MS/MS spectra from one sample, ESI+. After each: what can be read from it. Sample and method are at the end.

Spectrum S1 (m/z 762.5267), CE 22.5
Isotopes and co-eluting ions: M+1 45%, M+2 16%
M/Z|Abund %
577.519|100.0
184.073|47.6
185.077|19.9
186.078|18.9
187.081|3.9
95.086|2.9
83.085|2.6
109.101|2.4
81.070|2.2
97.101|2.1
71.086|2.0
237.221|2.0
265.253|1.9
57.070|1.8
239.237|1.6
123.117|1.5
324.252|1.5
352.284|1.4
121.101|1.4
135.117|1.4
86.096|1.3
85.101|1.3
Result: Fragments are those of a phosphatidylserine. Mass fits PS 34:1, C40H76NO10P, as [M+H]+. RT 481 s.
Peak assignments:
- 577.519: C37H69O4+ loss of C3H8NO6P

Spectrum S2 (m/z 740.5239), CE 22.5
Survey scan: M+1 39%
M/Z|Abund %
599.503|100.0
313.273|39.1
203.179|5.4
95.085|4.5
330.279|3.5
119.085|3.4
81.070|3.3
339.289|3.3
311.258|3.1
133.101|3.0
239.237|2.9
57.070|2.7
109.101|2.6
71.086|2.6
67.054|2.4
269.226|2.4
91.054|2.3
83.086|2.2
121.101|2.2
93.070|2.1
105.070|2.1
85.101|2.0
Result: PE 36:4, C41H74NO8P, [M+H]+; phosphatidylethanolamine by its class-specific fragments. Sum composition; the individual chains are not resolved. RT 483 s.
Peak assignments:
- 95.085: C7H11+
- 203.179: C15H23+
- 313.273: C19H37O3+
- 599.503: C39H67O4+ loss of C2H8NO4P

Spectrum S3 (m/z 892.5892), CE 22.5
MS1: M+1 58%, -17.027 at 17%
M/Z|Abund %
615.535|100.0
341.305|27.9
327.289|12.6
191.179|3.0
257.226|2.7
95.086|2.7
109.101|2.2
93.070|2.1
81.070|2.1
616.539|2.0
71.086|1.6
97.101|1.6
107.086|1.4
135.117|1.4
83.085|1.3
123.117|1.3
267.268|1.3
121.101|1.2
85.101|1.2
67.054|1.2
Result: Level 3: PI 37:3 | C46H83O13P | [M+NH4]+. RT 483 s.
Peak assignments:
- 327.289: C20H39O3+
- 341.305: C21H41O3+
- 615.535: C40H71O4+

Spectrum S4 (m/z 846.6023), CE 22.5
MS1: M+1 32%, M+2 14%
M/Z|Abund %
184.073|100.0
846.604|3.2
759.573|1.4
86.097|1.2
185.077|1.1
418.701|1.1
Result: Tentative composition C49H85NO8P+. RT 485 s.
Peak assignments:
- 184.073: C5H15NO4P+
- 846.604: precursor

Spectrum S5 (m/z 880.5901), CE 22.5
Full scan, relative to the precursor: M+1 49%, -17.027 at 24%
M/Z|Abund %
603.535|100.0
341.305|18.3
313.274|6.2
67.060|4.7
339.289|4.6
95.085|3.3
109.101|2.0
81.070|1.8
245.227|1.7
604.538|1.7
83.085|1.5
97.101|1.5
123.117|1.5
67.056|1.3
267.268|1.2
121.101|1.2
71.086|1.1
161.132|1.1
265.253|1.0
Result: phosphatidylinositol; PI 36:2; C45H83O13P; [M+NH4]+. Sum composition; the individual chains are not resolved. RT 488 s.
Peak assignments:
- 313.274: C19H37O3+
- 339.289: C21H39O3+
- 341.305: C21H41O3+
- 603.535: C39H71O4+

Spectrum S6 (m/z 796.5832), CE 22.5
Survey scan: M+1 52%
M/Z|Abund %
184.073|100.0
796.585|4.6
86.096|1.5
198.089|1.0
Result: Tentative composition C45H83NO8P+. RT 489 s.
Peak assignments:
- 184.073: C5H15NO4P+
- 796.585: precursor

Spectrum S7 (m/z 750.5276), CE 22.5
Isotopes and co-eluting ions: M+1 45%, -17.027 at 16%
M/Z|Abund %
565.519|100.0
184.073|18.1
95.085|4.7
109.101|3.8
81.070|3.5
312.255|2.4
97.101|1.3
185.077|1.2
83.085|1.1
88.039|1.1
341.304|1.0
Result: PS 33:0, C39H76NO10P, [M+H]+; phosphatidylserine by its class-specific fragments. RT 489 s.
Peak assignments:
- 95.085: C7H11+
- 565.519: C36H69O4+ loss of C3H8NO6P

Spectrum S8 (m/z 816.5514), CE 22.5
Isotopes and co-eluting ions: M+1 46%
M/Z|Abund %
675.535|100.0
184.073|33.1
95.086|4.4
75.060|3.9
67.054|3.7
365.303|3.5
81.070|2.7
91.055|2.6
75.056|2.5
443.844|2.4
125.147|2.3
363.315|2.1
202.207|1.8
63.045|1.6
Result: Composition C47H79NO8P+; not identified further. Likely class: Glycerophospholipids. RT 489 s.
Peak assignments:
- 95.086: C7H11+
- 184.073: C5H15NO4P+
- 675.535: C45H71O4+ loss of C2H8NO4P

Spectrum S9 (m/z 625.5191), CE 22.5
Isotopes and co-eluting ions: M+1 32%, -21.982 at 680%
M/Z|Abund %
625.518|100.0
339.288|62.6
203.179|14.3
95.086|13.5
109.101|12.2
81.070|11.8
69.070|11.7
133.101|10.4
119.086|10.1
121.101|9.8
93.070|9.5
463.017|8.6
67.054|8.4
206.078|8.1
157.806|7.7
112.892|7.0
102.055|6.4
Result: Composition C39H70NaO4+; not identified further. This ion alone may not settle the call. RT 489 s.
Peak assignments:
- 67.054: C5H7+
- 69.070: C5H9+
- 81.070: C6H9+
- 93.070: C7H9+
- 95.086: C7H11+
- 109.101: C8H13+
- 119.086: C9H11+
- 121.101: C9H13+
- 133.101: C10H13+
- 203.179: C15H23+
- 625.518: precursor

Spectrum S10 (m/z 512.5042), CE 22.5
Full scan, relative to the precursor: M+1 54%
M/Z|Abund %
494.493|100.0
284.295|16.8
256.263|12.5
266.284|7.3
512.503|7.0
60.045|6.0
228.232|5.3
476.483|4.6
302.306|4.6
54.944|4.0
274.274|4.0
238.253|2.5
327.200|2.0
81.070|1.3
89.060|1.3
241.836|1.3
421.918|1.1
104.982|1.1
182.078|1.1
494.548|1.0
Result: Lipid Cer 32:0;O2 (C32H65NO3, [M+H]+); chains and positions are not fixed. RT 490 s.
Peak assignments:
- 60.045: C2H6NO+
- 228.232: C14H30NO+
- 256.263: C16H34NO+
- 266.284: C18H36N+
- 284.295: C18H38NO+
- 302.306: C18H40NO2+
- 476.483: C32H62NO+ loss of 2 H2O
- 494.493: C32H64NO2+ loss of H2O
- 512.503: precursor

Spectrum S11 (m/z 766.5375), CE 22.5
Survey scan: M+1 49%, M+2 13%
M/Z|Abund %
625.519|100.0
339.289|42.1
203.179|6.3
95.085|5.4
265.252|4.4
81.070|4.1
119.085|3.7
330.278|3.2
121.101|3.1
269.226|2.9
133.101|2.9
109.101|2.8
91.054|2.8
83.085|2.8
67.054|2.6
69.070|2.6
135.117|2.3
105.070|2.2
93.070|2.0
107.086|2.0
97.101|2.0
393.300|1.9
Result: Lipid: PE 38:5 (C43H76NO8P, [M+H]+). Only the total of carbons and double bonds is known. RT 490 s.
Peak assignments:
- 81.070: C6H9+
- 95.085: C7H11+
- 203.179: C15H23+
- 265.252: C18H33O+
- 339.289: C21H39O3+
- 625.519: C41H69O4+ loss of C2H8NO4P

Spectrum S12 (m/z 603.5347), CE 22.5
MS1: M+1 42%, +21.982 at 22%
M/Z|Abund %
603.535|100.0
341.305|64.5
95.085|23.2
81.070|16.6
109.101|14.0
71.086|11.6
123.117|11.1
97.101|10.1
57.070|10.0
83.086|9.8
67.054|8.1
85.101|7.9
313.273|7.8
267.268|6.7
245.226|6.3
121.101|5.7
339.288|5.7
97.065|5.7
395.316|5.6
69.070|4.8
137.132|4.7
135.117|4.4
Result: Composition C39H71O4+; not identified further. Likely class: Glycerolipids. RT 490 s.
Peak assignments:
- 57.070: C4H9+
- 67.054: C5H7+
- 69.070: C5H9+
- 71.086: C5H11+
- 81.070: C6H9+
- 83.086: C6H11+
- 85.101: C6H13+
- 95.085: C7H11+
- 97.065: C6H9O+
- 97.101: C7H13+
- 109.101: C8H13+
- 121.101: C9H13+
- 123.117: C9H15+
- 135.117: C10H15+
- 137.132: C10H17+
- 245.226: C18H29+
- 267.268: C18H35O+
- 313.273: C19H37O3+
- 339.288: C21H39O3+
- 341.305: C21H41O3+
- 395.316: C24H43O4+
- 603.535: precursor

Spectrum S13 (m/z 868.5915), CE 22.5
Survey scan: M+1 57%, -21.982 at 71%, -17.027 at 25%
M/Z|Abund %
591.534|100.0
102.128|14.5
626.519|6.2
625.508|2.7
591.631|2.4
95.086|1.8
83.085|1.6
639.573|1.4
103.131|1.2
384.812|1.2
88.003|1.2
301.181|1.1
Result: Composition C44H87NO13P+; not identified further. Likely class: Glycerophospholipids. RT 490 s.
Peak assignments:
- 591.534: C38H71O4+

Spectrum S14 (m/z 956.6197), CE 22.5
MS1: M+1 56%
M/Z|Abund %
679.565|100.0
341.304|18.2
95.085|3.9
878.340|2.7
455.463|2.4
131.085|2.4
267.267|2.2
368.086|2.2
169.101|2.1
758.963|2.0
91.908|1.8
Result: Level 3: PI 42:6 | C51H87O13P | [M+NH4]+. RT 490 s.
Peak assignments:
- 341.304: C21H41O3+

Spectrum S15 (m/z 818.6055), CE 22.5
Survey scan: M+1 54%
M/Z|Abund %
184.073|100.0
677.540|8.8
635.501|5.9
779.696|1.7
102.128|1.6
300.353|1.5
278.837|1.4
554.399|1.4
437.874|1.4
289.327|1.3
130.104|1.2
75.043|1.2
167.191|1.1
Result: Level 3: PC O-40:7 | C48H84NO7P | [M+H]+. RT 491 s.
Peak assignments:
- 184.073: C5H15NO4P+

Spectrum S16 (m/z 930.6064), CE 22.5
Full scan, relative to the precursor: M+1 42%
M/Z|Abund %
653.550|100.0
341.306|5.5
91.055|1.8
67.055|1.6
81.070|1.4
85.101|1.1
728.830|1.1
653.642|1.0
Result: PI 40:5, C49H85O13P, [M+NH4]+; phosphatidylinositol by its class-specific fragments. RT 492 s.
Peak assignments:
- 341.306: C21H41O3+

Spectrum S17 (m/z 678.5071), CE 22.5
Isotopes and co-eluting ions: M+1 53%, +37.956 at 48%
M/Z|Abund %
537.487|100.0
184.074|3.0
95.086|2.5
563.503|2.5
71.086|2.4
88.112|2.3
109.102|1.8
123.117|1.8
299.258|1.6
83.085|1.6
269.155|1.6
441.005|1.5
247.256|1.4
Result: [M+H]+ of PE 31:0, C36H72NO8P (rule-based lipid annotation). RT 492 s.
Peak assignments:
- 537.487: C34H65O4+ loss of C2H8NO4P

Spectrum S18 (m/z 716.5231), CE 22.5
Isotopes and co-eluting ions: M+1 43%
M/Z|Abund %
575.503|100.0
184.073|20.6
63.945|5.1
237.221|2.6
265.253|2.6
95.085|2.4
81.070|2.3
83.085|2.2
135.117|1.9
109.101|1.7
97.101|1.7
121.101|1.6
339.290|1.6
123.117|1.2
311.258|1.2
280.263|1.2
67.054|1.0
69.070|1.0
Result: Composition C39H75NO8P+; not identified further. Likely class: Glycerophospholipids. RT 492 s.
Peak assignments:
- 184.073: C5H15NO4P+
- 575.503: C37H67O4+ loss of C2H8NO4P

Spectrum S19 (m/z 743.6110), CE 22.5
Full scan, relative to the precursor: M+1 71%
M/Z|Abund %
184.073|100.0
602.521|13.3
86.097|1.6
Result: Lipid SM 37:2;O2 (C42H83N2O6P, [M+H]+); chains and positions are not fixed. RT 493 s.
Peak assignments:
- 184.073: C5H15NO4P+

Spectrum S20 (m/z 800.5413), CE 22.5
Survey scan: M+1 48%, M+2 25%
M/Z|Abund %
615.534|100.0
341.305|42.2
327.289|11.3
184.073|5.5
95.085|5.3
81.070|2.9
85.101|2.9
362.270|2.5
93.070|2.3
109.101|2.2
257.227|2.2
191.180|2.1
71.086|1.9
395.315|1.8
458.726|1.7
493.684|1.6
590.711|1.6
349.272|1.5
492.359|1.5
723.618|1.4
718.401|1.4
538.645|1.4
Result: PS 37:3, C43H78NO10P, [M+H]+; phosphatidylserine by its class-specific fragments. RT 494 s.
Peak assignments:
- 95.085: C7H11+
- 327.289: C20H39O3+
- 341.305: C21H41O3+
- 615.534: C40H71O4+ loss of C3H8NO6P

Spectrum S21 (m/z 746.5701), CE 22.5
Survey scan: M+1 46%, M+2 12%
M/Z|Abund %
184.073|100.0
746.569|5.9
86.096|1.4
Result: Lipid PC 33:1 (C41H80NO8P, [M+H]+); chains and positions are not fixed. RT 494 s.
Peak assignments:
- 184.073: C5H15NO4P+
- 746.569: precursor

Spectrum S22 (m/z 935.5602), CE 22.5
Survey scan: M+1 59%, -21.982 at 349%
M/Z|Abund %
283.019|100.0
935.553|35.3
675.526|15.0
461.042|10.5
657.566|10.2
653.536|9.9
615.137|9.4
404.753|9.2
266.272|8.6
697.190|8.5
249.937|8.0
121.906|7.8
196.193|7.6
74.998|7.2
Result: Lipid PI 40:5 (C49H85O13P, [M+Na]+); chains and positions are not fixed. This ion alone may not settle the call. RT 495 s.
Peak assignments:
- 283.019: C6H13NaO9P+
- 657.566: C39H77O7+
- 935.553: precursor

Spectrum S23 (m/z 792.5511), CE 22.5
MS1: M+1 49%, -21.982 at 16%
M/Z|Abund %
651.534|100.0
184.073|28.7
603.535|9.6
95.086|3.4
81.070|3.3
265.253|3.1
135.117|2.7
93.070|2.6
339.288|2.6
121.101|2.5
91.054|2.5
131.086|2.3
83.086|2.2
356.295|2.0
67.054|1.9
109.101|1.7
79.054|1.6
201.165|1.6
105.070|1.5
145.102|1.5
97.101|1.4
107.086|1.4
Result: Composition C45H79NO8P+; not identified further. Likely class: Glycerophospholipids. RT 495 s.
Peak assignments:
- 184.073: C5H15NO4P+
- 603.535: C39H71O4+ loss of C6H8NO4P
- 651.534: C43H71O4+ loss of C2H8NO4P

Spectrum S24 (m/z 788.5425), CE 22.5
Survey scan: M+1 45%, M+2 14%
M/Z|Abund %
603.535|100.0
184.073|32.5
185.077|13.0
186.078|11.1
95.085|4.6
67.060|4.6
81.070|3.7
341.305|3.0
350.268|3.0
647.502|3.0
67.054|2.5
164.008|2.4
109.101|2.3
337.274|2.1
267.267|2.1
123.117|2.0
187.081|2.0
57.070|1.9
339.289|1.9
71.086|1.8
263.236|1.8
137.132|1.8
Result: phosphatidylserine; PS 36:2; C42H78NO10P; [M+H]+. RT 496 s.
Peak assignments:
- 95.085: C7H11+
- 603.535: C39H71O4+ loss of C3H8NO6P

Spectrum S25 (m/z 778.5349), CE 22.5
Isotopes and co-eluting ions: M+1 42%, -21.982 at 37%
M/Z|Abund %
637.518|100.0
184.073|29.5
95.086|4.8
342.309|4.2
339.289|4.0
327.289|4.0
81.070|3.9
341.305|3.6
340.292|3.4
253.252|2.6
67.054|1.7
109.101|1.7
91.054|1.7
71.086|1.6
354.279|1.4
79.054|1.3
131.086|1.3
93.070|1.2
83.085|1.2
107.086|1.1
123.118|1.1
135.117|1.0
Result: Composition C44H77NO8P+; not identified further. Likely class: Glycerophospholipids. RT 497 s.
Peak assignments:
- 95.086: C7H11+
- 184.073: C5H15NO4P+
- 637.518: C42H69O4+ loss of C2H8NO4P

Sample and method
Sample origin: Homo sapiens
MS platform: Thermo Q Exactive Orbitrap
Study design: Monophasic lipid extraction was characterised in HepG2 cancer cells. Cells were treated with a desaturase inhibitor for 24 h and compared with untreated controls to see changes in lipid families.
Time: 24 h
Method: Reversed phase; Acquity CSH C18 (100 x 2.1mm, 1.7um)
Strain: HepG2
Material: HepG2 cells
Treatment: desaturase inhibitor
Project: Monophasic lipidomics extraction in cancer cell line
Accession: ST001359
